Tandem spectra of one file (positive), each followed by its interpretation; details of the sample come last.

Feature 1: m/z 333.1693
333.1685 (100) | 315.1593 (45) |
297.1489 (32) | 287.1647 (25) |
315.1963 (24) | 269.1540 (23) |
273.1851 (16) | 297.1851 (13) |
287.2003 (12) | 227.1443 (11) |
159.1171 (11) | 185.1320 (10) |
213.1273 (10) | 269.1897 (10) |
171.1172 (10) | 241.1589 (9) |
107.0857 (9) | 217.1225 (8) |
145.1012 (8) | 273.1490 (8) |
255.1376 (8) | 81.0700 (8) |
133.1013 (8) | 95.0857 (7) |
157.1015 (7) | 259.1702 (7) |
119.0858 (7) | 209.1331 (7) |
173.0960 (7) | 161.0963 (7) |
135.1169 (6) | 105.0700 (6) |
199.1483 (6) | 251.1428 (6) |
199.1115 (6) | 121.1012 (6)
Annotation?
The ion is C19H25O5+. Observed at 8.5 min.
Assigned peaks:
81.0700 = C6H9+
95.0857 = C7H11+
105.0700 = C8H9+
107.0857 = C8H11+
119.0858 = C9H11+
121.1012 = C9H13+
133.1013 = C10H13+
135.1169 = C10H15+
145.1012 = C11H13+
157.1015 = C12H13+
159.1171 = C12H15+
161.0963 = C11H13O+
171.1172 = C13H15+
173.0960 = C12H13O+
185.1320 = C14H17+
199.1115 = C14H15O+
199.1483 = C15H19+
209.1331 = C16H17+
213.1273 = C15H17O+
217.1225 = C14H17O2+
227.1443 = C16H19O+
241.1589 = C17H21O+
251.1428 = C18H19O+
255.1376 = C17H19O2+
259.1702 = C17H23O2+
269.1540 = C18H21O2+
273.1490 = C17H21O3+
287.1647 = C18H23O3+
297.1489 = C19H21O3+
315.1593 = C19H23O4+
333.1685 = C19H25O5+ precursor

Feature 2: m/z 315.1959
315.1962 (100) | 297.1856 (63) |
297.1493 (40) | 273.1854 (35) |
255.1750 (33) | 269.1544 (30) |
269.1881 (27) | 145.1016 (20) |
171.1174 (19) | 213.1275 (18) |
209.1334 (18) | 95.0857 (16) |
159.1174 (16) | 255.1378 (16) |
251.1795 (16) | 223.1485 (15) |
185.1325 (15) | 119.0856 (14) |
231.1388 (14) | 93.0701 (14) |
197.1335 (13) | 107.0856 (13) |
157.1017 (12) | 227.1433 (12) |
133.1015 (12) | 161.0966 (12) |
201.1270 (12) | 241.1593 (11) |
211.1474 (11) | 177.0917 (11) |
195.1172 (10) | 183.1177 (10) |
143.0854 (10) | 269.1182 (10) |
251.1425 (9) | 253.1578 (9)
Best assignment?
The ion is C20H27O3+. Observed at 8.7 min.
Assigned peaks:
93.0701 = C7H9+
95.0857 = C7H11+
107.0856 = C8H11+
119.0856 = C9H11+
133.1015 = C10H13+
143.0854 = C11H11+
145.1016 = C11H13+
157.1017 = C12H13+
159.1174 = C12H15+
161.0966 = C11H13O+
171.1174 = C13H15+
177.0917 = C11H13O2+
183.1177 = C14H15+
185.1325 = C14H17+
195.1172 = C15H15+
197.1335 = C15H17+
201.1270 = C14H17O+
209.1334 = C16H17+
213.1275 = C15H17O+
223.1485 = C17H19+
227.1433 = C16H19O+
231.1388 = C15H19O2+
241.1593 = C17H21O+
251.1425 = C18H19O+
251.1795 = C19H23+
255.1378 = C17H19O2+
255.1750 = C18H23O+
269.1544 = C18H21O2+
273.1854 = C18H25O2+
297.1856 = C20H25O2+
315.1962 = C20H27O3+ precursor

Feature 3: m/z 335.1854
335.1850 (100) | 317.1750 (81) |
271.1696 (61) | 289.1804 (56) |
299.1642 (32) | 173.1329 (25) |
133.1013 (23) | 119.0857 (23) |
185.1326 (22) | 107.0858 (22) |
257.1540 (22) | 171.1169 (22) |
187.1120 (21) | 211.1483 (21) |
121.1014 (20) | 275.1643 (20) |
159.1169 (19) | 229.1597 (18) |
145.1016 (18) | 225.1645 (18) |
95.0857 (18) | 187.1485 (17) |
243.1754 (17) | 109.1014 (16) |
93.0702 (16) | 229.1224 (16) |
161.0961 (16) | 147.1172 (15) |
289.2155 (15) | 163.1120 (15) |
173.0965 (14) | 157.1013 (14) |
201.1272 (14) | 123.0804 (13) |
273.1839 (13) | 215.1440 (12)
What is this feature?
The ion is C19H27O5+. Observed at 8.6 min.
Assigned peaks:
93.0702 = C7H9+
95.0857 = C7H11+
107.0858 = C8H11+
109.1014 = C8H13+
119.0857 = C9H11+
121.1014 = C9H13+
123.0804 = C8H11O+
133.1013 = C10H13+
145.1016 = C11H13+
147.1172 = C11H15+
157.1013 = C12H13+
159.1169 = C12H15+
161.0961 = C11H13O+
163.1120 = C11H15O+
171.1169 = C13H15+
173.0965 = C12H13O+
173.1329 = C13H17+
185.1326 = C14H17+
187.1120 = C13H15O+
187.1485 = C14H19+
201.1272 = C14H17O+
211.1483 = C16H19+
215.1440 = C15H19O+
225.1645 = C17H21+
229.1224 = C15H17O2+
229.1597 = C16H21O+
243.1754 = C17H23O+
257.1540 = C17H21O2+
271.1696 = C18H23O2+
275.1643 = C17H23O3+
289.1804 = C18H25O3+
299.1642 = C19H23O3+
317.1750 = C19H25O4+
335.1850 = C19H27O5+ precursor

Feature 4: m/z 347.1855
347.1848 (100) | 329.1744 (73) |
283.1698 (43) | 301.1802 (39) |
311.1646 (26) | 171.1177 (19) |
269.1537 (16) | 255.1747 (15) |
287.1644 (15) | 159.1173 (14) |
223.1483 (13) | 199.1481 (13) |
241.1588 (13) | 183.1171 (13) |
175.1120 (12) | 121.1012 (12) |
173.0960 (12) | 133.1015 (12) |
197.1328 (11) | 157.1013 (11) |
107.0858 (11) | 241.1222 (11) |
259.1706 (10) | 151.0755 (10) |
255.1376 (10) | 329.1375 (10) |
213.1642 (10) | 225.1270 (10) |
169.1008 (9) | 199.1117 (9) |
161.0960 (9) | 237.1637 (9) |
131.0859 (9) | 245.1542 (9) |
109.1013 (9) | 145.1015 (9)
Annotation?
The ion is C20H27O5+. Observed at 8.6 min.
Assigned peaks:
107.0858 = C8H11+
109.1013 = C8H13+
121.1012 = C9H13+
131.0859 = C10H11+
133.1015 = C10H13+
145.1015 = C11H13+
151.0755 = C9H11O2+
157.1013 = C12H13+
159.1173 = C12H15+
161.0960 = C11H13O+
169.1008 = C13H13+
171.1177 = C13H15+
173.0960 = C12H13O+
175.1120 = C12H15O+
183.1171 = C14H15+
197.1328 = C15H17+
199.1117 = C14H15O+
199.1481 = C15H19+
213.1642 = C16H21+
223.1483 = C17H19+
225.1270 = C16H17O+
237.1637 = C18H21+
241.1222 = C16H17O2+
241.1588 = C17H21O+
245.1542 = C16H21O2+
255.1376 = C17H19O2+
255.1747 = C18H23O+
269.1537 = C18H21O2+
283.1698 = C19H23O2+
287.1644 = C18H23O3+
301.1802 = C19H25O3+
311.1646 = C20H23O3+
329.1744 = C20H25O4+
347.1848 = C20H27O5+ precursor

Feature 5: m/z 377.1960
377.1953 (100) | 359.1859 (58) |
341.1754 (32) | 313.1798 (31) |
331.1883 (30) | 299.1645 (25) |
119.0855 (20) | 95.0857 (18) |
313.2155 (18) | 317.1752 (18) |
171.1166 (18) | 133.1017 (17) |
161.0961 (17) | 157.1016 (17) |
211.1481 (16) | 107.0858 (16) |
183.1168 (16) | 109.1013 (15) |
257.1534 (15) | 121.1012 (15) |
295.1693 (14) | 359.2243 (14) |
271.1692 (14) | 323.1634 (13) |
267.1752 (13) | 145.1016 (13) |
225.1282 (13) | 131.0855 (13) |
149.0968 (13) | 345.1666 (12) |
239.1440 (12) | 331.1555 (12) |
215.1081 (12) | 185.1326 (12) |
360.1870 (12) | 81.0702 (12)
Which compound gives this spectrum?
Ion C21H29O6+, likely [M+H]+ of C21H28O6; structure open. Likely class: Prenol lipids. Observed at 8.6 min.
Assigned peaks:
81.0702 = C6H9+
95.0857 = C7H11+
107.0858 = C8H11+
109.1013 = C8H13+
119.0855 = C9H11+
121.1012 = C9H13+
131.0855 = C10H11+
133.1017 = C10H13+
145.1016 = C11H13+
149.0968 = C10H13O+
157.1016 = C12H13+
161.0961 = C11H13O+
171.1166 = C13H15+
183.1168 = C14H15+
185.1326 = C14H17+
211.1481 = C16H19+
225.1282 = C16H17O+
239.1440 = C17H19O+
257.1534 = C17H21O2+
267.1752 = C19H23O+
271.1692 = C18H23O2+
295.1693 = C20H23O2+
299.1645 = C19H23O3+
313.1798 = C20H25O3+
317.1752 = C19H25O4+
331.1555 = C19H23O5+
341.1754 = C21H25O4+
359.1859 = C21H27O5+
377.1953 = C21H29O6+ precursor

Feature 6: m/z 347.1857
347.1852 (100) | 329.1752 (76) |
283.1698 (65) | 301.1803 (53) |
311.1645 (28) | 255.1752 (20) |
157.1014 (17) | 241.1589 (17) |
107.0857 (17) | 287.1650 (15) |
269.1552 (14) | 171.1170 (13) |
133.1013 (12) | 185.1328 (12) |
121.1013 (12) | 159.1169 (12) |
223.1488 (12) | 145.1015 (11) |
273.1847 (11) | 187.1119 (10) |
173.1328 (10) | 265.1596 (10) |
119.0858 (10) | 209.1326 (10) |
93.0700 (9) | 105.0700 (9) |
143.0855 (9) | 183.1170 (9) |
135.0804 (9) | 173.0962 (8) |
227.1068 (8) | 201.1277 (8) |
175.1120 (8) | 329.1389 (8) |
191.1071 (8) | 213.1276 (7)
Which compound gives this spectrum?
The ion is C20H27O5+. Observed at 8.7 min.
Assigned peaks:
93.0700 = C7H9+
105.0700 = C8H9+
107.0857 = C8H11+
119.0858 = C9H11+
121.1013 = C9H13+
133.1013 = C10H13+
135.0804 = C9H11O+
143.0855 = C11H11+
145.1015 = C11H13+
157.1014 = C12H13+
159.1169 = C12H15+
171.1170 = C13H15+
173.0962 = C12H13O+
173.1328 = C13H17+
175.1120 = C12H15O+
183.1170 = C14H15+
185.1328 = C14H17+
187.1119 = C13H15O+
191.1071 = C12H15O2+
201.1277 = C14H17O+
209.1326 = C16H17+
213.1276 = C15H17O+
223.1488 = C17H19+
227.1068 = C15H15O2+
241.1589 = C17H21O+
255.1752 = C18H23O+
265.1596 = C19H21O+
273.1847 = C18H25O2+
283.1698 = C19H23O2+
287.1650 = C18H23O3+
301.1803 = C19H25O3+
311.1645 = C20H23O3+
329.1752 = C20H25O4+
347.1852 = C20H27O5+ precursor

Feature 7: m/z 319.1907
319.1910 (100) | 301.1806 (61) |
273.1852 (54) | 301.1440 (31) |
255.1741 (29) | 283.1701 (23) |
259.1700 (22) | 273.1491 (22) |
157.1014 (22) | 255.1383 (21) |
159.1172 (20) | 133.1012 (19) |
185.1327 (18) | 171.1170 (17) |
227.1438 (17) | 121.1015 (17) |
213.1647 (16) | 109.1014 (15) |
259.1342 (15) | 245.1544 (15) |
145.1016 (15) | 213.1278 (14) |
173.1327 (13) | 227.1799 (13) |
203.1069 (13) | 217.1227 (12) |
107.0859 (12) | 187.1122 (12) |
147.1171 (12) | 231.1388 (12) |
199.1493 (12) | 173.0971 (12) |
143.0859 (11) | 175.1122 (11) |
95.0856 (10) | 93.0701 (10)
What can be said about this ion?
The ion is C19H27O4+. Observed at 8.7 min.
Assigned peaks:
93.0701 = C7H9+
95.0856 = C7H11+
107.0859 = C8H11+
109.1014 = C8H13+
121.1015 = C9H13+
133.1012 = C10H13+
143.0859 = C11H11+
145.1016 = C11H13+
147.1171 = C11H15+
157.1014 = C12H13+
159.1172 = C12H15+
171.1170 = C13H15+
173.0971 = C12H13O+
173.1327 = C13H17+
175.1122 = C12H15O+
185.1327 = C14H17+
187.1122 = C13H15O+
199.1493 = C15H19+
203.1069 = C13H15O2+
213.1278 = C15H17O+
213.1647 = C16H21+
217.1227 = C14H17O2+
227.1438 = C16H19O+
227.1799 = C17H23+
231.1388 = C15H19O2+
245.1544 = C16H21O2+
255.1383 = C17H19O2+
255.1741 = C18H23O+
259.1342 = C16H19O3+
259.1700 = C17H23O2+
273.1491 = C17H21O3+
273.1852 = C18H25O2+
283.1701 = C19H23O2+
301.1806 = C19H25O3+
319.1910 = C19H27O4+ precursor

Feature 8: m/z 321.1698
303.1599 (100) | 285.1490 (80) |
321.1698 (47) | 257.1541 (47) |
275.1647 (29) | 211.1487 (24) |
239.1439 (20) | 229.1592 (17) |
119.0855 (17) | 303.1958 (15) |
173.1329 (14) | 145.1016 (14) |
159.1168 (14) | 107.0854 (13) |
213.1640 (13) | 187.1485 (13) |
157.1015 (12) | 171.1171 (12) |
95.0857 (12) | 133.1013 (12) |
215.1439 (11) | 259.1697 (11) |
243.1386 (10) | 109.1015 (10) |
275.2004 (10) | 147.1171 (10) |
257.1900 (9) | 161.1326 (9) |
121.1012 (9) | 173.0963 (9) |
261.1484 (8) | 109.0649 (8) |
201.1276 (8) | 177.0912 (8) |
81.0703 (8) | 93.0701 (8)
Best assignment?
Ion C18H25O5+, likely [M+H]+ of C18H24O5; structure open. Observed at 8.6 min.
Assigned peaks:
81.0703 = C6H9+
93.0701 = C7H9+
95.0857 = C7H11+
107.0854 = C8H11+
109.0649 = C7H9O+
109.1015 = C8H13+
119.0855 = C9H11+
121.1012 = C9H13+
133.1013 = C10H13+
145.1016 = C11H13+
147.1171 = C11H15+
157.1015 = C12H13+
159.1168 = C12H15+
161.1326 = C12H17+
171.1171 = C13H15+
173.0963 = C12H13O+
173.1329 = C13H17+
177.0912 = C11H13O2+
187.1485 = C14H19+
201.1276 = C14H17O+
211.1487 = C16H19+
213.1640 = C16H21+
215.1439 = C15H19O+
229.1592 = C16H21O+
239.1439 = C17H19O+
243.1386 = C16H19O2+
257.1541 = C17H21O2+
259.1697 = C17H23O2+
261.1484 = C16H21O3+
275.1647 = C17H23O3+
285.1490 = C18H21O3+
303.1599 = C18H23O4+
321.1698 = C18H25O5+ precursor

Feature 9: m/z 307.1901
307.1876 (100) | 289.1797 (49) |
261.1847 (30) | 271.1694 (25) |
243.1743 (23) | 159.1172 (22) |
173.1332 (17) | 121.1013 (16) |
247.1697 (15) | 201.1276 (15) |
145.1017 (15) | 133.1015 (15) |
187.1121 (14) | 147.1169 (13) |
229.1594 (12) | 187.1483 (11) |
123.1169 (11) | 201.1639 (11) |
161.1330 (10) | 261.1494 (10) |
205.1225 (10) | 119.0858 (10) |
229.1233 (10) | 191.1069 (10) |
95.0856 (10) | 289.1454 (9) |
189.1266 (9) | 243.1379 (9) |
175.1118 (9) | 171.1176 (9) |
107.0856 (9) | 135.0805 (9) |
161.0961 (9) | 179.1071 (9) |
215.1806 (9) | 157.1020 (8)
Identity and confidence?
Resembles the [M+H]+ spectrum of parthenolide (C=C1C(=O)OC2C1CCC(C)=CCCC1(C)OC21, m/z 249.1485); the precursor differs by +C3H6O. So [M+H]+ of C18H26O4. The scaffold is a hypothesis. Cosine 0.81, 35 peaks. Observed at 8.6 min.
Assigned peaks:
95.0856 = C7H11+
107.0856 = C8H11+
119.0858 = C9H11+
121.1013 = C9H13+
133.1015 = C10H13+
145.1017 = C11H13+
147.1169 = C11H15+
157.1020 = C12H13+
159.1172 = C12H15+
161.0961 = C11H13O+
161.1330 = C12H17+
171.1176 = C13H15+
175.1118 = C12H15O+
179.1071 = C11H15O2+
187.1121 = C13H15O+
187.1483 = C14H19+
191.1069 = C12H15O2+
201.1276 = C14H17O+
205.1225 = C13H17O2+
229.1233 = C15H17O2+
229.1594 = C16H21O+
243.1743 = C17H23O+
247.1697 = C16H23O2+
261.1494 = C16H21O3+
261.1847 = C17H25O2+
271.1694 = C18H23O2+
289.1797 = C18H25O3+
307.1876 = C18H27O4+ precursor

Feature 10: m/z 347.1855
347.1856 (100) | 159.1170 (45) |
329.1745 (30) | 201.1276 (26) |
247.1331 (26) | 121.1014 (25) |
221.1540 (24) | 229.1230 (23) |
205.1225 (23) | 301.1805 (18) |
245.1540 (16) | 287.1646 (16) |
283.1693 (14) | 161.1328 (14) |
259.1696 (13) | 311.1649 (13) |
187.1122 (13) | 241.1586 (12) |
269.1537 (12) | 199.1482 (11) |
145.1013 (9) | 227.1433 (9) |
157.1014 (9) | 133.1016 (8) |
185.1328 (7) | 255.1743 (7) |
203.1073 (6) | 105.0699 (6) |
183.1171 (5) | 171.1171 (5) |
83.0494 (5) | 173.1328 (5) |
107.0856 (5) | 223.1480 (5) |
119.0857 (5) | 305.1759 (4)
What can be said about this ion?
The ion is C20H27O5+. Observed at 8.6 min.
Assigned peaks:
83.0494 = C5H7O+
105.0699 = C8H9+
107.0856 = C8H11+
119.0857 = C9H11+
121.1014 = C9H13+
133.1016 = C10H13+
145.1013 = C11H13+
157.1014 = C12H13+
159.1170 = C12H15+
161.1328 = C12H17+
171.1171 = C13H15+
173.1328 = C13H17+
183.1171 = C14H15+
185.1328 = C14H17+
187.1122 = C13H15O+
199.1482 = C15H19+
201.1276 = C14H17O+
203.1073 = C13H15O2+
205.1225 = C13H17O2+
221.1540 = C14H21O2+
223.1480 = C17H19+
227.1433 = C16H19O+
229.1230 = C15H17O2+
241.1586 = C17H21O+
245.1540 = C16H21O2+
247.1331 = C15H19O3+
255.1743 = C18H23O+
259.1696 = C17H23O2+
269.1537 = C18H21O2+
283.1693 = C19H23O2+
287.1646 = C18H23O3+
301.1805 = C19H25O3+
305.1759 = C18H25O4+
311.1649 = C20H23O3+
329.1745 = C20H25O4+
347.1856 = C20H27O5+ precursor

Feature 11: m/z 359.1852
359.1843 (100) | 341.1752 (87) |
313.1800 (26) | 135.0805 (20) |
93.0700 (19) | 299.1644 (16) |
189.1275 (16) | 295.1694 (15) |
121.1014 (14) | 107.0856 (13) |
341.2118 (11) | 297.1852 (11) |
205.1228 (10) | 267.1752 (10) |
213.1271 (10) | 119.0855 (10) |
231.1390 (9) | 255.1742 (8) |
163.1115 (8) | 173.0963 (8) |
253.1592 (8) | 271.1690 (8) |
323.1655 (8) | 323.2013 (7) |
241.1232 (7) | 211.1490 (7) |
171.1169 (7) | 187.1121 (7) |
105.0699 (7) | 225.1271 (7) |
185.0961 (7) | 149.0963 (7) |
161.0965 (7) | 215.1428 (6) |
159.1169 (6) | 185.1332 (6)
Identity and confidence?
The ion is C21H27O5+. Co-elutes with scan 5, which gives this ion as a fragment: possibly formed in the source. Observed at 8.6 min.
Assigned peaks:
93.0700 = C7H9+
105.0699 = C8H9+
107.0856 = C8H11+
119.0855 = C9H11+
121.1014 = C9H13+
135.0805 = C9H11O+
149.0963 = C10H13O+
159.1169 = C12H15+
161.0965 = C11H13O+
163.1115 = C11H15O+
171.1169 = C13H15+
173.0963 = C12H13O+
185.0961 = C13H13O+
185.1332 = C14H17+
187.1121 = C13H15O+
189.1275 = C13H17O+
205.1228 = C13H17O2+
211.1490 = C16H19+
213.1271 = C15H17O+
215.1428 = C15H19O+
225.1271 = C16H17O+
231.1390 = C15H19O2+
241.1232 = C16H17O2+
253.1592 = C18H21O+
255.1742 = C18H23O+
267.1752 = C19H23O+
271.1690 = C18H23O2+
295.1694 = C20H23O2+
297.1852 = C20H25O2+
299.1644 = C19H23O3+
313.1800 = C20H25O3+
323.1655 = C21H23O3+
341.1752 = C21H25O4+
359.1843 = C21H27O5+ precursor

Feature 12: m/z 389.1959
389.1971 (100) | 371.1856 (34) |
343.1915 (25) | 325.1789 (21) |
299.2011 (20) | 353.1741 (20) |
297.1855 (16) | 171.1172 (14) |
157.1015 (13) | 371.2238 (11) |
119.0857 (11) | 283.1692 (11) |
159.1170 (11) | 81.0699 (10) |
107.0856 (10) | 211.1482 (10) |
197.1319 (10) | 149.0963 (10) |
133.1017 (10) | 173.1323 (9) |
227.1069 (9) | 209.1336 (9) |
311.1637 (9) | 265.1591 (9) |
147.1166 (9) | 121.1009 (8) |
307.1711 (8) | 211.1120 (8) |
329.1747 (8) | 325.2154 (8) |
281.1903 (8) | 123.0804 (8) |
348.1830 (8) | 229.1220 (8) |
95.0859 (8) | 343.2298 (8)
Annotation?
The ion is C22H29O6+. Observed at 8.6 min.
Assigned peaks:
81.0699 = C6H9+
95.0859 = C7H11+
107.0856 = C8H11+
119.0857 = C9H11+
121.1009 = C9H13+
123.0804 = C8H11O+
133.1017 = C10H13+
147.1166 = C11H15+
149.0963 = C10H13O+
157.1015 = C12H13+
159.1170 = C12H15+
171.1172 = C13H15+
173.1323 = C13H17+
197.1319 = C15H17+
209.1336 = C16H17+
211.1120 = C15H15O+
211.1482 = C16H19+
227.1069 = C15H15O2+
229.1220 = C15H17O2+
265.1591 = C19H21O+
281.1903 = C20H25O+
283.1692 = C19H23O2+
297.1855 = C20H25O2+
299.2011 = C20H27O2+
311.1637 = C20H23O3+
329.1747 = C20H25O4+
343.1915 = C21H27O4+
353.1741 = C22H25O4+
371.1856 = C22H27O5+
389.1971 = C22H29O6+ precursor

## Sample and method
Source given for the study: environmental samples
Instrument: Q Exactive
Preparation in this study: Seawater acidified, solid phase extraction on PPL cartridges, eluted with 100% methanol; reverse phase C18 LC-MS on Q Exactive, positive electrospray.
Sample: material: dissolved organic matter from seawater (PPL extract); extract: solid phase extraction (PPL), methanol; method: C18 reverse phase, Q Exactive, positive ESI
Title: Lab ETNP 2017 and 2018
Keywords: DOM, marine metabolomes
